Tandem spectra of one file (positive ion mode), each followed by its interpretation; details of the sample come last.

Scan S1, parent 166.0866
+ (0-10%) | 96.0820 121.0826 122.0949 [C8H12N+ (loss of CO2)] 125.0889 128.1155 131.0506
++ (10-40%) | 124.0831 166.0896
+++ (40-100%) | 120.0799 [C8H10N+ (loss of CH2O2)]
ID: Likely formula C9H11NO2 ([M+H]+, ion C9H12NO2+). (p = 0.95). RT = 8.4 min.
Ranked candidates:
- 0.21 Phenylalanine, NC(Cc1ccccc1)C(=O)O as [M+H]+
- 0.09 Cinnamic acid, O=C(O)C=Cc1ccccc1 as [M+NH4]+
- 0.70 not listed

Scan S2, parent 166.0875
+ (0-10%) | 80.0486 [C5H6N+ (loss of C4H6O2)] 93.0732 95.0485 [C6H7O+ (loss of C3H5NO)] 107.0486 [C7H7O+ (loss of C2H5NO)] 121.0857 124.0858 131.0479 [C9H7O+ (loss of H2O + NH3)] 133.9741 139.1291 149.0575
++ (10-40%) | 103.0547 [C8H7+ (loss of CH5NO2)]
+++ (40-100%) | 120.0806 [C8H10N+ (loss of CH2O2)] 166.0908
ID: Ion formula C9H12NO2+; adduct and structure open. (p = 1.00). RT = 9.0 min

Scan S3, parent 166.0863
+ (0-10%) | 83.0610 112.0310 132.0480 147.9305 149.0422 150.1061 158.0128
++ (10-40%) | 120.0448 [C7H6NO+ (loss of C2H6O)] 121.0829 124.0851 166.0862 [C9H12NO2+ (precursor)]
+++ (40-100%) | 120.0802 [C8H10N+ (loss of CH2O2)]
ID: Likely formula C9H11NO2 ([M+H]+, ion C9H12NO2+). (p = 0.92). RT = 9.3 min.
Ranked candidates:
- 0.22 Phenylalanine, NC(Cc1ccccc1)C(=O)O as [M+H]+
- 0.07 Cinnamic acid, O=C(O)C=Cc1ccccc1 as [M+NH4]+
- 0.71 not listed

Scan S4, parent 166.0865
+ (0-10%) | 91.0587 124.0863 131.0478 [C9H7O+ (loss of H2O + NH3)]
++ (10-40%) | 166.0873 [C9H12NO2+ (precursor)]
+++ (40-100%) | 120.0801 [C8H10N+ (loss of CH2O2)]
ID: [M+H]+ of Phenylalanine (C9H11NO2); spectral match. C(=O)(O)C(N)Cc1ccccc1. RT = 9.8 min

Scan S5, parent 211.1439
+ (0-10%) | 98.0566 113.0327 114.0913 [C6H12NO+ (loss of C5H7NO)] 115.0925 149.0450 149.9368 153.0577 154.0831 155.1549 [C9H19N2+ (loss of C2O2)] 156.1588 164.0800 168.9413 171.0014 178.0947 183.1511 205.0409
++ (10-40%) | 86.0948 [C5H12N+ (loss of C6H7NO2)] 138.1279 [C9H16N+ (loss of C2H3NO2)]
+++ (40-100%) | 211.1437 [C11H19N2O2+ (precursor)]
ID: Cyclo(proline-leucine), CC(C)CC1NC(=O)C2CCCN2C1=O or a close isomer (C11H18N2O2, [M+H]+). (p = 0.99). RT = 11.4 min.
Ranked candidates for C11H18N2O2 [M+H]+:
- 0.43 Cyclo(proline-leucine), CC(C)CC1NC(=O)C2CCCN2C1=O
- 0.09 CCCCC1NC(=O)C2CCCN2C1=O
- 0.48 not listed

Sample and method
Study organism: Homo sapiens
Instrument: maXis
Extract: SPE, 100% methanol elution
Material: culture supernatant
Medium: reinforced clostridial medium
Setting: anaerobic
Method: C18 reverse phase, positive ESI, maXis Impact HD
Strain: Bacteroides sp. 1 1 30
Project: HMP cultures full set
